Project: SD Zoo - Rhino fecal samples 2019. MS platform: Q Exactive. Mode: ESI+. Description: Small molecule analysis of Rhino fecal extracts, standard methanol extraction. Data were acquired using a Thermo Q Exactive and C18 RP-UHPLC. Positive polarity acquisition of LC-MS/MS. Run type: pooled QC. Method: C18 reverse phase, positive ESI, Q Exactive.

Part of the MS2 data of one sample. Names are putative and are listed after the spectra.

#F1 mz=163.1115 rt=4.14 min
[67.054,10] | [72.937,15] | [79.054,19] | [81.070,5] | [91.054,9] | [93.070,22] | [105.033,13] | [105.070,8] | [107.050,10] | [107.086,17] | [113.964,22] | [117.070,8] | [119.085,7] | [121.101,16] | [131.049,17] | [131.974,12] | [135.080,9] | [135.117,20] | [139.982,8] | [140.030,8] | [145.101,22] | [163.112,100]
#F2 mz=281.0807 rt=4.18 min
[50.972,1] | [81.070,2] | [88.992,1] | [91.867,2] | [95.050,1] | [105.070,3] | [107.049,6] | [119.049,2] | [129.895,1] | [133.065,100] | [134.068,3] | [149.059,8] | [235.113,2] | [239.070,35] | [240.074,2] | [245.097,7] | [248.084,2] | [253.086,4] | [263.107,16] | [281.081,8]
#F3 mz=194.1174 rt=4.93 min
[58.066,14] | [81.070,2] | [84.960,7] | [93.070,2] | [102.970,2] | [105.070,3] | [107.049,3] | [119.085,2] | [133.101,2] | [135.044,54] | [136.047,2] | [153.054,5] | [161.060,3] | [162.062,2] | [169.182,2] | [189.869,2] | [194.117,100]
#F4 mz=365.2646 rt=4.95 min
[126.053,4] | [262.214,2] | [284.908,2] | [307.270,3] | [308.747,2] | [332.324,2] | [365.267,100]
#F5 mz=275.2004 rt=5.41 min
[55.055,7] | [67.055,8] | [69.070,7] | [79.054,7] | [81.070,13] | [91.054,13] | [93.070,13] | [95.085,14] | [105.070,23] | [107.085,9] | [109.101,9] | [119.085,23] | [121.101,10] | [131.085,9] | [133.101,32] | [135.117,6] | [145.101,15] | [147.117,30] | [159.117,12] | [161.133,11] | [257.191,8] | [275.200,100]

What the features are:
F1 (163.1115): Ion formula C11H15O+; adduct and structure open.
Peaks:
  163.112 precursor
  145.101 C11H13+ loss of H2O
  135.117 C10H15+ loss of CO
  135.080 C9H11O+ loss of C2H4
  121.101 C9H13+ loss of C2H2O
  119.085 C9H11+ loss of C2H4O
  117.070 C9H9+ loss of C2H6O
  107.086 C8H11+ loss of C3H4O
  107.050 C7H7O+ loss of C4H8
  105.070 C8H9+ loss of C3H6O
  105.033 C7H5O+ loss of C4H10
  93.070 C7H9+ loss of C4H6O
  91.054 C7H7+ loss of C4H8O
  81.070 C6H9+ loss of C5H6O
  79.054 C6H7+ loss of C5H8O
  67.054 C5H7+ loss of C6H8O
F2 (281.0807): Ion formula C17H13O4+; adduct and structure open.
Peaks:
  281.081 precursor
  239.070 C15H11O3+ loss of C2H2O
  149.059 C9H9O2+
  133.065 C9H9O+
  107.049 C7H7O+
F3 (194.1174): Ion formula C11H16NO2+; adduct and structure open.
Structure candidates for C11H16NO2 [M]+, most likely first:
  (4-carboxyphenyl)methyl-trimethylazanium, C[N+](C)(C)Cc1ccc(C(=O)O)cc1: 0.31
  (3-carboxyphenyl)methyl-trimethylazanium, C[N+](C)(C)Cc1cccc(C(=O)O)c1: 0.05
  other: 0.64
Peaks:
  194.117 precursor
  135.044 C8H7O2+ loss of C3H9N
  107.049 C7H7O+ loss of C4H9NO
  105.070 C8H9+ loss of C3H7NO2
  81.070 C6H9+
  58.066 C3H8N+
F4 (365.2646): Unknown.
F5 (275.2004): Ion formula C18H27O2+; adduct and structure open.
Peaks:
  275.200 precursor
  257.191 C18H25O+ loss of H2O
  161.133 C12H17+
  159.117 C12H15+
  147.117 C11H15+
  145.101 C11H13+
  135.117 C10H15+
  133.101 C10H13+
  131.085 C10H11+
  121.101 C9H13+
  119.085 C9H11+
  109.101 C8H13+
  107.085 C8H11+
  105.070 C8H9+
  95.085 C7H11+
  93.070 C7H9+
  91.054 C7H7+
  81.070 C6H9+
  79.054 C6H7+
  69.070 C5H9+
  67.055 C5H7+
  55.055 C4H7+
